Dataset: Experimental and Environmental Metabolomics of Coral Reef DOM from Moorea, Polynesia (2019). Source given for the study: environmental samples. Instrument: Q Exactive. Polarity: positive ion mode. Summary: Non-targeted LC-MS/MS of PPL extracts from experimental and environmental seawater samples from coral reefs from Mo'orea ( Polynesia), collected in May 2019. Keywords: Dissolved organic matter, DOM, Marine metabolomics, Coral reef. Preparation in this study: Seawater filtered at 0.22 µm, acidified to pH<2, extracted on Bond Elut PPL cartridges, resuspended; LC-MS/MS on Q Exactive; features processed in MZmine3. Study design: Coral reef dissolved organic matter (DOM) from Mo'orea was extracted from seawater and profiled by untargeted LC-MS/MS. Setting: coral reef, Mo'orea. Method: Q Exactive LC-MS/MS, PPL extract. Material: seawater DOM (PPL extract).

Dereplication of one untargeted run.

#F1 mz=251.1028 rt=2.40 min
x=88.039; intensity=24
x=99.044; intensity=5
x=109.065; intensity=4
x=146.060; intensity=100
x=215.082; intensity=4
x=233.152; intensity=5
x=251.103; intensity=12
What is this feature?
Likely formula C12H14N2O4 ([M+H]+, ion C12H15N2O4+). Confidence 0.84.
Peak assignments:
- m/z 88.039 C3H6NO2+ (C9H9NO2 lost)
- m/z 99.044 C5H7O2+ (C7H8N2O2 lost)
- m/z 109.065 C7H9O+ (C5H6N2O3 lost)
- m/z 146.060 C9H8NO+ (C3H7NO3 lost)
- m/z 215.082 C12H11N2O2+ (2 H2O lost)
- m/z 251.103 C12H15N2O4+ precursor

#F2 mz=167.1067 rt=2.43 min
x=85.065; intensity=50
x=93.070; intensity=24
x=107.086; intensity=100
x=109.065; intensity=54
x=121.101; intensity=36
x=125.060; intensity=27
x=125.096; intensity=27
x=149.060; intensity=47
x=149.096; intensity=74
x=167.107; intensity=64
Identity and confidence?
Ion formula C10H15O2+; adduct and structure open. Confidence 1.00.
Peak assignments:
- m/z 85.065 C5H9O+ (C5H6O lost)
- m/z 93.070 C7H9+ (C3H6O2 lost)
- m/z 107.086 C8H11+ (C2H4O2 lost)
- m/z 109.065 C7H9O+ (C3H6O lost)
- m/z 125.060 C7H9O2+ (C3H6 lost)
- m/z 125.096 C8H13O+ (C2H2O lost)
- m/z 149.096 C10H13O+ (H2O lost)
- m/z 167.107 C10H15O2+ precursor

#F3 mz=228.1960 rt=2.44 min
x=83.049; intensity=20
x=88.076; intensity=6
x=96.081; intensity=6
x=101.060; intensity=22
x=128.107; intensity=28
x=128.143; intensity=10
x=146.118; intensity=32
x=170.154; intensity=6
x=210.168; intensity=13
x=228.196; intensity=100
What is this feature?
Ion formula C13H26NO2+; adduct and structure open. Confidence 0.91.
Peak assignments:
- m/z 83.049 C5H7O+ (C8H19NO lost)
- m/z 88.076 C4H10NO+ (C9H16O lost)
- m/z 96.081 C6H10N+ (C7H16O2 lost)
- m/z 101.060 C5H9O2+ (C8H17N lost)
- m/z 128.107 C7H14NO+ (C6H12O lost)
- m/z 128.143 C8H18N+ (C5H8O2 lost)
- m/z 146.118 C7H16NO2+ (C6H10 lost)
- m/z 170.154 C10H20NO+ (C3H6O lost)
- m/z 228.196 C13H26NO2+ precursor

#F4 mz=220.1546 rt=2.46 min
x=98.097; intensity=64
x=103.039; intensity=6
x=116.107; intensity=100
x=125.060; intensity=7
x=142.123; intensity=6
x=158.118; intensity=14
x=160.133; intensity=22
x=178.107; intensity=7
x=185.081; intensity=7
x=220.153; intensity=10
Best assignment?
Ion formula C10H22NO4+; adduct and structure open. Confidence 1.00.
Peak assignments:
- m/z 98.097 C6H12N+ (C4H10O4 lost)
- m/z 103.039 C4H7O3+ (C6H15NO lost)
- m/z 116.107 C6H14NO+ (C4H8O3 lost)
- m/z 125.060 C7H9O2+ (C3H13NO2 lost)
- m/z 142.123 C8H16NO+ (C2H6O3 lost)
- m/z 158.118 C8H16NO2+ (C2H6O2 lost)
- m/z 160.133 C8H18NO2+ (C2H4O2 lost)
- m/z 178.107 C7H16NO4+ (C3H6 lost)
- m/z 220.153 C10H22NO4+ precursor

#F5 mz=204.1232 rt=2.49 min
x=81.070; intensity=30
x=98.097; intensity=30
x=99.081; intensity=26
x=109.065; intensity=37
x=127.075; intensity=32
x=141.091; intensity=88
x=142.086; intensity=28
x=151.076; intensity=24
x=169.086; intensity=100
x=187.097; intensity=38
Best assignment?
Ion formula C9H18NO4+; adduct and structure open. Confidence 1.00.
Peak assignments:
- m/z 81.070 C6H9+ (C3H9NO4 lost)
- m/z 99.081 C6H11O+ (C3H7NO3 lost)
- m/z 109.065 C7H9O+ (C2H9NO3 lost)
- m/z 127.075 C7H11O2+ (C2H7NO2 lost)
- m/z 141.091 C8H13O2+ (CH5NO2 lost)
- m/z 151.076 C9H11O2+ (2 H2O + NH3 lost)
- m/z 169.086 C9H13O3+ (H2O + NH3 lost)
- m/z 187.097 C9H15O4+ (NH3 lost)

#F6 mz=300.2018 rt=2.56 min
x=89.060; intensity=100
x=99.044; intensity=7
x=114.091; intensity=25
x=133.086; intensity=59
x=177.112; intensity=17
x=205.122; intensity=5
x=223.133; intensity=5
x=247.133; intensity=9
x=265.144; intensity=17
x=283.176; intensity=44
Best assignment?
Ion formula C12H30NO7+; adduct and structure open. Likely class: Organooxygen compounds. Confidence 1.00.
Peak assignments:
- m/z 89.060 C4H9O2+
- m/z 99.044 C5H7O2+

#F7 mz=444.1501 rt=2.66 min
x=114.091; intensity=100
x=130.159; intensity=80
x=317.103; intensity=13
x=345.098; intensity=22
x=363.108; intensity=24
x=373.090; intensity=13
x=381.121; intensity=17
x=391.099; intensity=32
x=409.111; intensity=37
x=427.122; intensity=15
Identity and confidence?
Ion formula C19H26NO11+; adduct and structure open. Confidence 1.00.
Peak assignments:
- m/z 317.103 C17H17O6+ (C2H9NO5 lost)
- m/z 345.098 C18H17O7+ (CH9NO4 lost)
- m/z 363.108 C18H19O8+ (CH7NO3 lost)

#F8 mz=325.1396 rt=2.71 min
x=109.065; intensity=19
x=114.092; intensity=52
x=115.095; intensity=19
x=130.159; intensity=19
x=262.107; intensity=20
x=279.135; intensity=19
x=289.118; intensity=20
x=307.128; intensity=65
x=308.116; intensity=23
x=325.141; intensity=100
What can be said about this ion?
Ion formula C15H21N2O6+; adduct and structure open. Confidence 0.99.
Peak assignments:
- m/z 109.065 C7H9O+
- m/z 114.092 C6H12NO+
- m/z 262.107 C14H16NO4+ (CH5NO2 lost)
- m/z 279.135 C14H19N2O4+ (CH2O2 lost)
- m/z 289.118 C15H17N2O4+ (2 H2O lost)
- m/z 307.128 C15H19N2O5+ (H2O lost)
- m/z 325.141 C15H21N2O6+ precursor
